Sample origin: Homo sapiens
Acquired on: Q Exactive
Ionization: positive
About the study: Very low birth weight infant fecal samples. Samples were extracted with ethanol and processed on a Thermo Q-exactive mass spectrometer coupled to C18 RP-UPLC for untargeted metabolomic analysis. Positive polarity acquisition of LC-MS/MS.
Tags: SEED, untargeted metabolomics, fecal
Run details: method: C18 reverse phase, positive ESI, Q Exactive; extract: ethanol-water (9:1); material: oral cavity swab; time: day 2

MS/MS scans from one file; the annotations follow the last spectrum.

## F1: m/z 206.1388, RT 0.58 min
76.0759 100 (C3H10NO+)
206.1386 63 (C9H20NO4+ precursor)
188.1282 34 (C9H18NO3+)
102.0550 26 (C4H8NO2+)
113.0597 18 (C6H9O2+)
170.1177 16 (C9H16NO2+)
171.0653 14
153.0911 13 (C9H13O2+)
111.0805 11 (C7H11O+)
58.0656 11 (C3H8N+)
## F2: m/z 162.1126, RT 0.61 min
127.0754 100 (C7H11O2+)
105.0336 37
139.9823 23
85.0285 13 (C4H5O2+)
81.0700 9 (C6H9+)
128.0787 8
116.9663 8
109.0649 4 (C7H9O+)
## F3: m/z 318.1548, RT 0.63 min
85.0285 100 (C4H5O2+)
121.0649 84 (C8H9O+)
145.0496 53 (C6H9O4+)
127.0390 35 (C6H7O3+)
259.1151 30
97.0285 26 (C5H5O2+)
180.0867 25 (C6H14NO5+)
187.0754 18 (C12H11O2+)
69.0338 11 (C4H5O+)
205.0861 11 (C12H13O3+)
## F4: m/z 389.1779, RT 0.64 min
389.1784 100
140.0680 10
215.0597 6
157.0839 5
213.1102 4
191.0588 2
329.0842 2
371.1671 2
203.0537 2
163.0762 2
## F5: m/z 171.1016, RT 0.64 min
153.0912 100 (C9H13O2+)
111.0805 98 (C7H11O+)
113.0598 27 (C6H9O2+)
139.0390 23
95.0492 21 (C6H7O+)
111.0443 21 (C6H7O2+)
125.0599 17 (C7H9O2+)
89.0710 17
109.0650 16 (C7H9O+)
87.0442 15 (C4H7O2+)
## F6: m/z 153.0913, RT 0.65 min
59.0496 100 (C3H7O+)
105.0386 19
111.0805 15 (C7H11O+)
117.0911 8
95.0492 6 (C6H7O+)
153.0912 5 (C9H13O2+ precursor)
114.0438 4
60.0530 4
## F7: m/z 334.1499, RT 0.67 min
137.0598 100 (C8H9O2+)
85.0285 16 (C4H5O2+)
149.0598 11
150.0633 10
145.0497 8 (C6H9O4+)
138.0635 8
155.0701 6 (C8H11O3+)
97.0285 5
127.0387 5 (C6H7O3+)
## F8: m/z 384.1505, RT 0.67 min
157.0498 100 (C7H9O4+)
97.0285 52 (C5H5O2+)
115.0391 30 (C5H7O3+)
217.0710 24 (C9H13O6+)
85.0286 18 (C4H5O2+)
73.0287 9 (C3H5O2+)
158.0531 8
127.0391 8 (C6H7O3+)
69.0339 5 (C4H5O+)
169.1220 4 (C10H17O2+)
## F9: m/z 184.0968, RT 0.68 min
98.0601 100 (C5H8NO+)
166.0863 66 (C9H12NO2+)
126.0914 56 (C7H12NO+)
121.0649 43 (C8H9O+)
138.0914 41 (C8H12NO+)
87.0442 39 (C4H7O2+)
125.0598 32 (C7H9O2+)
184.0968 29 (C9H14NO3+ precursor)
85.0285 27 (C4H5O2+)
149.0599 23 (C9H9O2+)
## F10: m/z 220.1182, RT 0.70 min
185.0811 100 (C9H13O4+)
167.0705 41 (C9H11O3+)
139.0755 30 (C8H11O2+)
143.0705 28 (C7H11O3+)
121.0649 23 (C8H9O+)
125.0599 21 (C7H9O2+)
149.0601 21 (C9H9O2+)
203.0919 15 (C9H15O5+)
186.0843 11
85.0286 9 (C4H5O2+)
## F11: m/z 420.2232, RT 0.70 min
223.1334 100 (C13H19O3+)
123.0806 65
165.0914 63 (C10H13O2+)
99.0442 45 (C5H7O2+)
147.0804 40 (C10H11O+)
193.1226 37 (C12H17O2+)
163.1121 36 (C11H15O+)
205.1227 30 (C13H17O2+)
135.0806 28 (C9H11O+)
109.0648 26 (C7H9O+)
## F12: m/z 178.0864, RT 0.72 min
178.0865 100 (C10H12NO2+ precursor)
97.0649 22 (C6H9O+)
141.0912 13
136.0758 8 (C8H10NO+)
150.0551 8 (C8H8NO2+)
160.0760 5 (C10H10NO+)
119.0492 5 (C8H7O+)
113.0962 4
123.0804 3
95.0855 3 (C7H11+)

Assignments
F1 (206.1388): Composition C9H20NO4+; not identified further. Estimated probability 1.00.
F2 (162.1126): C7H16NO3+; most likely C7H12O3 as [M+NH4]+. No structure assigned.
F3 (318.1548): Composition C14H24NO7+; not identified further.
F4 (389.1779): Unassigned.
F5 (171.1016): C9H15O3+; most likely C9H14O3 as [M+H]+. No structure assigned. Estimated probability 0.91.
Possible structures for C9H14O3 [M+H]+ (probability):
- nonane-2,5,8-trione, CC(=O)CCC(=O)CCC(C)=O, p=0.26
- other, p=0.74
F6 (153.0913): Composition C9H13O2+; not identified further. Estimated probability 0.98.
F7 (334.1499): Tentative: 2-Hydroxy-4-(2-hydroxyethyl)phenyl-beta-D-glucopyranoside (C14H20O8, [M+NH4]+), OCCc1ccc(OC2OC(CO)C(O)C(O)C2O)c(O)c1, or a close isomer.
F8 (384.1505): C14H26NO11+; most likely C14H22O11 as [M+NH4]+. No structure assigned. Class: Organooxygen compounds.
F9 (184.0968): Composition C9H14NO3+; not identified further. Estimated probability 0.99.
F10 (220.1182): Composition C9H18NO5+; not identified further. Estimated probability 1.00.
F11 (420.2232): C19H34NO9+; most likely C19H30O9 as [M+NH4]+. No structure assigned.
F12 (178.0864): Composition C10H12NO2+; not identified further.
